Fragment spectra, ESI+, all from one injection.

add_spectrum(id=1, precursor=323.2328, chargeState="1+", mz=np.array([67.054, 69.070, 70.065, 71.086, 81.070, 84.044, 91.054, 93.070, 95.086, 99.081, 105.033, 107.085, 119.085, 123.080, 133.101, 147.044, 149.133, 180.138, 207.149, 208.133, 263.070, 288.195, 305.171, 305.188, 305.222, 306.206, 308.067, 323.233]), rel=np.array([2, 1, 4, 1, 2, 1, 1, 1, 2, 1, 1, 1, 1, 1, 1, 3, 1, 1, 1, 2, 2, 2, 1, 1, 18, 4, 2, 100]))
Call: Composition C18H31N2O3+; not identified further. Estimated probability 0.94. RT 4.0 min.
Assigned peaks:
323.233 = C18H31N2O3+ precursor
306.206 = C18H28NO3+ loss of NH3
305.222 = C18H29N2O2+ loss of H2O
288.195 = C18H26NO2+ loss of H2O + NH3
208.133 = C12H18NO2+
207.149 = C12H19N2O+
180.138 = C11H18NO+
149.133 = C11H17+
147.044 = C9H7O2+
123.080 = C8H11O+
119.085 = C9H11+
107.085 = C8H11+
105.033 = C7H5O+
99.081 = C6H11O+
95.086 = C7H11+
93.070 = C7H9+
91.054 = C7H7+
84.044 = C4H6NO+
81.070 = C6H9+
71.086 = C5H11+
70.065 = C4H8N+
69.070 = C5H9+
67.054 = C5H7+

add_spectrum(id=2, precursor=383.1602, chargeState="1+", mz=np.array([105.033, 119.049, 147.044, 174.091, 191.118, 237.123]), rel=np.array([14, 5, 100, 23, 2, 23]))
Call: Ion C21H23N2O5+, likely [M+H]+ of C21H22N2O5; structure open. Estimated probability 0.99. RT 3.6 min.
Assigned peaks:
237.123 = C12H17N2O3+
174.091 = C11H12NO+
147.044 = C9H7O2+
119.049 = C8H7O+
105.033 = C7H5O+
Possible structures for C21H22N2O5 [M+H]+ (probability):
O=C(C=Cc1ccc(O)cc1)NC(CCCNC(=O)c1ccccc1)C(=O)O (in silico) 8%
O=C(C=Cc1ccc(O)cc1)NCCCC(NC(=O)c1ccccc1)C(=O)O (in silico) 7%
something else 85%

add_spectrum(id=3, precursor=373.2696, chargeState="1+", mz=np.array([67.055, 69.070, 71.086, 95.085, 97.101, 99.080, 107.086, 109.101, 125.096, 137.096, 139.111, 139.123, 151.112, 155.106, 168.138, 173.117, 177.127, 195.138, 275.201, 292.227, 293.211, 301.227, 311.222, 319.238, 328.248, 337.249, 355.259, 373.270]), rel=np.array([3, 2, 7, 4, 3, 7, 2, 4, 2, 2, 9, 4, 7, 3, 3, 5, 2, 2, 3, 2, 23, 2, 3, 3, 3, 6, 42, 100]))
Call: Ion C19H37N2O5+, likely [M+H]+ of C19H36N2O5; structure open. Estimated probability 0.79. RT 3.8 min.
Assigned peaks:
373.270 = C19H37N2O5+ precursor
355.259 = C19H35N2O4+ loss of H2O
337.249 = C19H33N2O3+ loss of 2 H2O
328.248 = C18H34NO4+ loss of CH3NO
319.238 = C19H31N2O2+ loss of 3 H2O
311.222 = C18H31O4+ loss of CH6N2O
301.227 = C19H29N2O+ loss of H8O4
293.211 = C18H29O3+ loss of CH8N2O2
292.227 = C18H30NO2+ loss of CH7NO3
275.201 = C18H27O2+ loss of CH10N2O3
195.138 = C12H19O2+
177.127 = C12H17O+
173.117 = C9H17O3+
168.138 = C10H18NO+
155.106 = C9H15O2+
151.112 = C10H15O+
139.123 = C8H15N2+
139.111 = C9H15O+
137.096 = C9H13O+
125.096 = C8H13O+
109.101 = C8H13+
107.086 = C8H11+
99.080 = C6H11O+
97.101 = C7H13+
95.085 = C7H11+
71.086 = C5H11+
69.070 = C5H9+
67.055 = C5H7+

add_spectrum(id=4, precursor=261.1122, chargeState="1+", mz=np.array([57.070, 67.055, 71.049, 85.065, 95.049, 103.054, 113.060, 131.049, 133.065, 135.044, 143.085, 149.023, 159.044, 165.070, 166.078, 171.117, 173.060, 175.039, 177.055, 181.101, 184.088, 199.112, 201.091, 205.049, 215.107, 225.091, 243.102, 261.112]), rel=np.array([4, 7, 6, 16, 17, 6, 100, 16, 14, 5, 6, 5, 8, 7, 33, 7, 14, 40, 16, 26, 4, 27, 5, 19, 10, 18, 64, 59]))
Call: Composition C15H17O4+; not identified further. Estimated probability 1.00. RT 3.5 min.
Assigned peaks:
261.112 = C15H17O4+ precursor
243.102 = C15H15O3+ loss of H2O
225.091 = C15H13O2+ loss of 2 H2O
215.107 = C14H15O2+ loss of CH2O2
205.049 = C11H9O4+ loss of C4H8
201.091 = C13H13O2+ loss of C2H4O2
199.112 = C14H15O+ loss of CH2O3
181.101 = C14H13+ loss of CH4O4
177.055 = C10H9O3+ loss of C5H8O
175.039 = C10H7O3+ loss of C5H10O
173.060 = C11H9O2+ loss of C4H8O2
171.117 = C13H15+ loss of C2H2O4
166.078 = C13H10+•
165.070 = C13H9+ loss of C2H8O4
159.044 = C10H7O2+
149.023 = C8H5O3+
143.085 = C11H11+
135.044 = C8H7O2+
133.065 = C9H9O+
131.049 = C9H7O+
113.060 = C6H9O2+
103.054 = C8H7+
95.049 = C6H7O+
85.065 = C5H9O+
71.049 = C4H7O+
67.055 = C5H7+
57.070 = C4H9+

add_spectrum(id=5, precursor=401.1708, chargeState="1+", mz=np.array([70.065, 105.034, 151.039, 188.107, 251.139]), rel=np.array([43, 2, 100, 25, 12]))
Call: Ion C21H25N2O6+, likely [M+H]+ of C21H24N2O6; structure open. Estimated probability 0.99. RT 3.5 min.
Assigned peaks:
251.139 = C13H19N2O3+
188.107 = C12H14NO+
151.039 = C8H7O3+
70.065 = C4H8N+

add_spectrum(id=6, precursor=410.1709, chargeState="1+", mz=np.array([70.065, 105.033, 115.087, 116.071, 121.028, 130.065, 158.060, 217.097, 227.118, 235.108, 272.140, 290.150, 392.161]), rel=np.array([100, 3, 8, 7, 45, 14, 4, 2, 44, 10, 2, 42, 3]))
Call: Ion C22H24N3O5+, likely [M+H]+ of C22H23N3O5; structure open. Estimated probability 0.98. RT 3.4 min.
Assigned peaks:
290.150 = C15H20N3O3+
235.108 = C12H15N2O3+
227.118 = C14H15N2O+
158.060 = C10H8NO+
130.065 = C9H8N+
121.028 = C7H5O2+
116.071 = C5H10NO2+
115.087 = C5H11N2O+
70.065 = C4H8N+

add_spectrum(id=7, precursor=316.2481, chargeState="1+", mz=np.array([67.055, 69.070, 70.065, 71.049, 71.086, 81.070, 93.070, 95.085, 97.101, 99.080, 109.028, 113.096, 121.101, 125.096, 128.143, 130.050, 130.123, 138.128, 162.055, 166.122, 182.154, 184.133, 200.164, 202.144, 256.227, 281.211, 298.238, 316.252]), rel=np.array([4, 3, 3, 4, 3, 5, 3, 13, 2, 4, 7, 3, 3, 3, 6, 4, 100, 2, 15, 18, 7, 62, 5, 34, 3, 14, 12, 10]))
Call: Composition C17H34NO4+; not identified further. Estimated probability 0.99. RT 3.9 min.
Assigned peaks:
298.238 = C17H32NO3+ loss of H2O
281.211 = C17H29O3+ loss of H2O + NH3
202.144 = C10H20NO3+
200.164 = C11H22NO2+
184.133 = C10H18NO2+
182.154 = C11H20NO+
166.122 = C10H16NO+
130.123 = C7H16NO+
128.143 = C8H18N+
109.028 = C6H5O2+
95.085 = C7H11+
81.070 = C6H9+
71.049 = C4H7O+
67.055 = C5H7+

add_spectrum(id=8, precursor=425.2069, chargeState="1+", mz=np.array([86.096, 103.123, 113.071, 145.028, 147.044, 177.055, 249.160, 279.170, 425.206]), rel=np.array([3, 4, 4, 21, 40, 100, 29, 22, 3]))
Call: Ion C24H29N2O5+, likely [M+H]+ of C24H28N2O5; structure open. Likely class: Cinnamic acids and derivatives. Estimated probability 1.00. RT 3.9 min.
Assigned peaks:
425.206 = C24H29N2O5+ precursor
279.170 = C15H23N2O3+
249.160 = C14H21N2O2+
177.055 = C10H9O3+
147.044 = C9H7O2+
145.028 = C9H5O2+
113.071 = C5H9N2O+
Possible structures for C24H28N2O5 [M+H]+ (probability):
COc1cc(C=CC(=O)NCCCCCNC(=O)C=Cc2ccc(O)cc2)ccc1O (in silico) 22%
something else 78%

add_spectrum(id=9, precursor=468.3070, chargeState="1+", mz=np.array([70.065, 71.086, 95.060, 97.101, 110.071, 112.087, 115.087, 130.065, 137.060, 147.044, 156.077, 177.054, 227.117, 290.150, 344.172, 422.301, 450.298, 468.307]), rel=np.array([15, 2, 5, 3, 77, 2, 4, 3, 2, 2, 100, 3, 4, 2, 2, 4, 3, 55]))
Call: Ion C24H42N3O6+, likely [M+H]+ of C24H41N3O6; structure open. Likely class: Carboxylic acids and derivatives. Estimated probability 0.94. RT 3.6 min.
Assigned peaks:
468.307 = C24H42N3O6+ precursor
422.301 = C23H40N3O4+ loss of CH2O2
156.077 = C6H10N3O2+
115.087 = C5H11N2O+
110.071 = C5H8N3+
95.060 = C5H7N2+
70.065 = C4H8N+

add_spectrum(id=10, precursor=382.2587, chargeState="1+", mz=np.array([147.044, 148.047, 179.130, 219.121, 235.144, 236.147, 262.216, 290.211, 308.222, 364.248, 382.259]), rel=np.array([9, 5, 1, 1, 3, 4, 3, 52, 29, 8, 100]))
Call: Ion C21H36NO5+, likely [M+H]+ of C21H35NO5; structure open. Estimated probability 0.76. RT 3.7 min.
Assigned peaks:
382.259 = C21H36NO5+ precursor
364.248 = C21H34NO4+ loss of H2O
308.222 = C18H30NO3+ loss of C3H6O2
290.211 = C18H28NO2+ loss of C3H8O3
262.216 = C17H28NO+
147.044 = C9H7O2+

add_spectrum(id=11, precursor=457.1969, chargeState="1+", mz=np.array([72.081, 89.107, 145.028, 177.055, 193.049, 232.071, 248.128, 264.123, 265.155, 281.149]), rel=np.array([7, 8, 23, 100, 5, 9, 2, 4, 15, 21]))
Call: Ion C24H29N2O7+, likely [M+H]+ of C24H28N2O7; structure open. Likely class: Cinnamic acids and derivatives. Estimated probability 0.99. RT 3.5 min.
Assigned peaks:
281.149 = C14H21N2O4+
265.155 = C14H21N2O3+
193.049 = C10H9O4+
177.055 = C10H9O3+
145.028 = C9H5O2+
89.107 = C4H13N2+
72.081 = C4H10N+

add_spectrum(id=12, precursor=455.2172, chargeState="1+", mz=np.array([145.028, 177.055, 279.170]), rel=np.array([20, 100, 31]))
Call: Ion C25H31N2O6+, likely [M+H]+ of C25H30N2O6; structure open. Likely class: Cinnamic acids and derivatives. Estimated probability 1.00. RT 4.0 min.
Assigned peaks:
279.170 = C15H23N2O3+
177.055 = C10H9O3+
145.028 = C9H5O2+
Possible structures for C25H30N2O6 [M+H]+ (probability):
COc1cc(C=CC(=O)NCCCCCNC(=O)C=Cc2ccc(O)c(OC)c2)ccc1O (in silico) 21%
something else 79%

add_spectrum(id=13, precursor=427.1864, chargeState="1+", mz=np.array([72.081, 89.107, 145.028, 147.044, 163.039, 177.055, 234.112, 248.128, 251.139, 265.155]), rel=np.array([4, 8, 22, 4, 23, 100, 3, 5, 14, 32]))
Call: Ion C23H27N2O6+, likely [M+H]+ of C23H26N2O6; structure open. Likely class: Phenols. Estimated probability 1.00. RT 3.5 min.
Assigned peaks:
265.155 = C14H21N2O3+
251.139 = C13H19N2O3+
248.128 = C14H18NO3+
177.055 = C10H9O3+
163.039 = C9H7O3+
147.044 = C9H7O2+
145.028 = C9H5O2+
89.107 = C4H13N2+
72.081 = C4H10N+
Possible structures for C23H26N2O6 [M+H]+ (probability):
COc1cc(C=CC(=O)NCCCCNC(=O)C=Cc2ccc(O)c(O)c2)ccc1O (in silico) 20%
something else 80%

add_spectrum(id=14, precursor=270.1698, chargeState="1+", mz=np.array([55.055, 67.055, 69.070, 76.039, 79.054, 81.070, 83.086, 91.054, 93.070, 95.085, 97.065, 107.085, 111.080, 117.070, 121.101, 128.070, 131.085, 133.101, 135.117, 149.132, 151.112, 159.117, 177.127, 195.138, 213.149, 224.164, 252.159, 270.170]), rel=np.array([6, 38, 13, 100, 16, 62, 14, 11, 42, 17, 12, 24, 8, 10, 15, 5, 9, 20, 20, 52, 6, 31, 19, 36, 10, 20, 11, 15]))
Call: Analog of FA 11:1 amide of glycine; mass difference +27.9949, +CO. That gives C14H23NO4 ([M+H]+). The link is tentative. RT 4.0 min.
Assigned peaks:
270.170 = C14H24NO4+ precursor
224.164 = C13H22NO2+ loss of CH2O2
195.138 = C12H19O2+ loss of C2H5NO2
177.127 = C12H17O+ loss of C2H7NO3
151.112 = C10H15O+
149.132 = C11H17+
111.080 = C7H11O+
107.085 = C8H11+
97.065 = C6H9O+
95.085 = C7H11+
93.070 = C7H9+
91.054 = C7H7+
83.086 = C6H11+
81.070 = C6H9+
79.054 = C6H7+
76.039 = C2H6NO2+
69.070 = C5H9+
67.055 = C5H7+
55.055 = C4H7+

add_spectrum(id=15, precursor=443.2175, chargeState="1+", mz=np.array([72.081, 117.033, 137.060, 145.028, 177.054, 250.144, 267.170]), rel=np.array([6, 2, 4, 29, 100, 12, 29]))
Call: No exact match. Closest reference: Diferuloyl putrescine, COc1cc(C=CC(=O)NCCCCNC(=O)C=Cc2ccc(O)c(OC)c2)ccc1O ([M+H]+ 441.2020), shifted by +2.0157 (+H2). Ion C24H31N2O6+, neutral C24H30N2O6. Likely change: two more hydrogens (a reduced form). The link is tentative. RT 3.6 min.
Assigned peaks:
267.170 = C14H23N2O3+
250.144 = C14H20NO3+
177.054 = C10H9O3+
145.028 = C9H5O2+
117.033 = C8H5O+

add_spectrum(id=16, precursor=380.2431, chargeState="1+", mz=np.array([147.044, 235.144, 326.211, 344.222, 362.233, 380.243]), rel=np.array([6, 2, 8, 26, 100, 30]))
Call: Composition C21H34NO5+; not identified further. Estimated probability 0.99. RT 3.7 min.
Assigned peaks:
380.243 = C21H34NO5+ precursor
362.233 = C21H32NO4+ loss of H2O
344.222 = C21H30NO3+ loss of 2 H2O
326.211 = C21H28NO2+ loss of 3 H2O
147.044 = C9H7O2+

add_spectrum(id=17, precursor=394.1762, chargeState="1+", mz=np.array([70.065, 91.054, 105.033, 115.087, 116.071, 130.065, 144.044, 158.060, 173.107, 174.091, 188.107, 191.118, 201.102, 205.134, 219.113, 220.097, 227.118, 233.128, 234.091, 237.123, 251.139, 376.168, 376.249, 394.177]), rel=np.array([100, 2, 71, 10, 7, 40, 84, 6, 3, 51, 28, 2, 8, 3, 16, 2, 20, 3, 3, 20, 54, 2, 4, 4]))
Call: Ion C22H24N3O4+, likely [M+H]+ of C22H23N3O4; structure open. Estimated probability 0.99. RT 3.9 min.
Assigned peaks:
394.177 = C22H24N3O4+ precursor
251.139 = C13H19N2O3+
237.123 = C12H17N2O3+
227.118 = C14H15N2O+
219.113 = C12H15N2O2+
201.102 = C12H13N2O+
188.107 = C12H14NO+
174.091 = C11H12NO+
158.060 = C10H8NO+
144.044 = C9H6NO+
130.065 = C9H8N+
116.071 = C5H10NO2+
115.087 = C5H11N2O+
105.033 = C7H5O+
70.065 = C4H8N+
Possible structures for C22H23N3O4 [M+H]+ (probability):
O=C(Cc1c[nH]c2ccccc12)NC(CCCNC(=O)c1ccccc1)C(=O)O (in silico) 12%
O=C(Cc1c[nH]c2ccccc12)NCCCC(NC(=O)c1ccccc1)C(=O)O (in silico) 7%
something else 81%

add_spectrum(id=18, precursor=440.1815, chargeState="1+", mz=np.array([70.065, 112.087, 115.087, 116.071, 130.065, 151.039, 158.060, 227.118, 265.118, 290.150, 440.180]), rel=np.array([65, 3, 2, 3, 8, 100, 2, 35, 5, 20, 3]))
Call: Ion C23H26N3O6+, likely [M+H]+ of C23H25N3O6; structure open. Estimated probability 0.84. RT 3.5 min.
Assigned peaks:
440.180 = C23H26N3O6+ precursor
290.150 = C15H20N3O3+
265.118 = C13H17N2O4+
227.118 = C14H15N2O+
151.039 = C8H7O3+
130.065 = C9H8N+
70.065 = C4H8N+

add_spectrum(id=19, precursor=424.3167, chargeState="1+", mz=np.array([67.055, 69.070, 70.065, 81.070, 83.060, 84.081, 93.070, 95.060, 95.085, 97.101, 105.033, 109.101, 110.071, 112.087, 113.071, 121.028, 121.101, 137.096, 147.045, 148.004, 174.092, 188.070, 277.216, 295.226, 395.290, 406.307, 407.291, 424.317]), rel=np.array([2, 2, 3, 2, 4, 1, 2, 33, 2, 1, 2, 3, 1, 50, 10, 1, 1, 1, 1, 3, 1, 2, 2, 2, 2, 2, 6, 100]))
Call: Ion formula probably C23H42N3O4+. Estimated probability 0.80. RT 3.6 min.
Assigned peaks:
424.317 = C23H42N3O4+ precursor
407.291 = C23H39N2O4+ loss of NH3
406.307 = C23H40N3O3+ loss of H2O
113.071 = C5H9N2O+
112.087 = C5H10N3+
109.101 = C8H13+
95.085 = C7H11+
95.060 = C5H7N2+
83.060 = C4H7N2+
70.065 = C4H8N+
67.055 = C5H7+

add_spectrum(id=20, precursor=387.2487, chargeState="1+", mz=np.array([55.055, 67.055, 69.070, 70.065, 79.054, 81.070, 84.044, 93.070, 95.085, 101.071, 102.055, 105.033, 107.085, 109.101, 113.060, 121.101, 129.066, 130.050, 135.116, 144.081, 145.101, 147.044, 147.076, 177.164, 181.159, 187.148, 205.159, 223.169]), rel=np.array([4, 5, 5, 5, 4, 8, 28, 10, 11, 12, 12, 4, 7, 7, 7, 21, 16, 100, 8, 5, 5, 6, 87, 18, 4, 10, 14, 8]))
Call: Ion C19H35N2O6+, likely [M+H]+ of C19H34N2O6; structure open. Likely class: Carboxylic acids and derivatives. Estimated probability 0.94. RT 4.0 min.
Assigned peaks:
223.169 = C14H23O2+
205.159 = C14H21O+
187.148 = C14H19+
177.164 = C13H21+
147.076 = C5H11N2O3+
147.044 = C9H7O2+
145.101 = C11H13+
144.081 = C10H10N+
130.050 = C5H8NO3+
129.066 = C5H9N2O2+
113.060 = C6H9O2+
109.101 = C8H13+
107.085 = C8H11+
105.033 = C7H5O+
102.055 = C4H8NO2+
101.071 = C4H9N2O+
95.085 = C7H11+
93.070 = C7H9+
84.044 = C4H6NO+
81.070 = C6H9+
79.054 = C6H7+
70.065 = C4H8N+
69.070 = C5H9+
67.055 = C5H7+

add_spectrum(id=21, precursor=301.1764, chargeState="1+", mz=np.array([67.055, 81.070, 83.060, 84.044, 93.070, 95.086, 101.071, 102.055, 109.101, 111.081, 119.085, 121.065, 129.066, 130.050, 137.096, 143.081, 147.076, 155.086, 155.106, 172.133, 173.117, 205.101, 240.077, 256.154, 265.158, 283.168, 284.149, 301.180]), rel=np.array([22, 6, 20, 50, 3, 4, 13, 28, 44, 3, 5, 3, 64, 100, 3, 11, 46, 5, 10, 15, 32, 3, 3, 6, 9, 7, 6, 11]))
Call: Ion C14H25N2O5+, likely [M+H]+ of C14H24N2O5; structure open. Likely class: Carboxylic acids and derivatives. Estimated probability 0.93. RT 3.8 min.
Assigned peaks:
284.149 = C14H22NO5+ loss of NH3
256.154 = C13H22NO4+ loss of CH3NO
173.117 = C9H17O3+
172.133 = C9H18NO2+
155.106 = C9H15O2+
155.086 = C12H11+
147.076 = C5H11N2O3+
143.081 = C6H11N2O2+
130.050 = C5H8NO3+
129.066 = C5H9N2O2+
119.085 = C9H11+
109.101 = C8H13+
102.055 = C4H8NO2+
101.071 = C4H9N2O+
84.044 = C4H6NO+
83.060 = C4H7N2+
81.070 = C6H9+
67.055 = C5H7+
Possible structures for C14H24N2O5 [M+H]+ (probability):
CC(=O)CCCCCCC(=O)NC(CCC(N)=O)C(=O)O (in silico) 6%
5-amino-5-oxo-2-(9-oxononanoylamino)pentanoic acid, NC(=O)CCC(NC(=O)CCCCCCCC=O)C(=O)O (in silico) 5%
something else 89%

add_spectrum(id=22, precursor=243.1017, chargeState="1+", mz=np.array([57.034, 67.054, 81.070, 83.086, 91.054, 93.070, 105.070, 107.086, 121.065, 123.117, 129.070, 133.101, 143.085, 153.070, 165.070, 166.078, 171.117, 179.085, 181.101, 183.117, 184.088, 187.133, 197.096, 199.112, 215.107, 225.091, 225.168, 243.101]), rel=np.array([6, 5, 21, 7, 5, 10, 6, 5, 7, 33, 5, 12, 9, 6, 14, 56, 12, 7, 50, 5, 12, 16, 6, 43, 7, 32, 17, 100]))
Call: Composition C15H15O3+; not identified further. Estimated probability 1.00. RT 3.5 min.
Assigned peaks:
243.101 = C15H15O3+ precursor
225.091 = C15H13O2+ loss of H2O
215.107 = C14H15O2+ loss of CO
199.112 = C14H15O+ loss of CO2
197.096 = C14H13O+ loss of CH2O2
184.088 = C13H12O+•
181.101 = C14H13+ loss of CH2O3
179.085 = C14H11+ loss of CH2O2 + H2O
171.117 = C13H15+ loss of C2O3
166.078 = C13H10+•
165.070 = C13H9+ loss of C2H6O3
153.070 = C12H9+ loss of C3H6O3
143.085 = C11H11+
129.070 = C10H9+
121.065 = C8H9O+
107.086 = C8H11+
105.070 = C8H9+
93.070 = C7H9+
91.054 = C7H7+
81.070 = C6H9+
67.054 = C5H7+
57.034 = C3H5O+

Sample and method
Source given for the study: environmental samples
MS platform: Q Exactive
Study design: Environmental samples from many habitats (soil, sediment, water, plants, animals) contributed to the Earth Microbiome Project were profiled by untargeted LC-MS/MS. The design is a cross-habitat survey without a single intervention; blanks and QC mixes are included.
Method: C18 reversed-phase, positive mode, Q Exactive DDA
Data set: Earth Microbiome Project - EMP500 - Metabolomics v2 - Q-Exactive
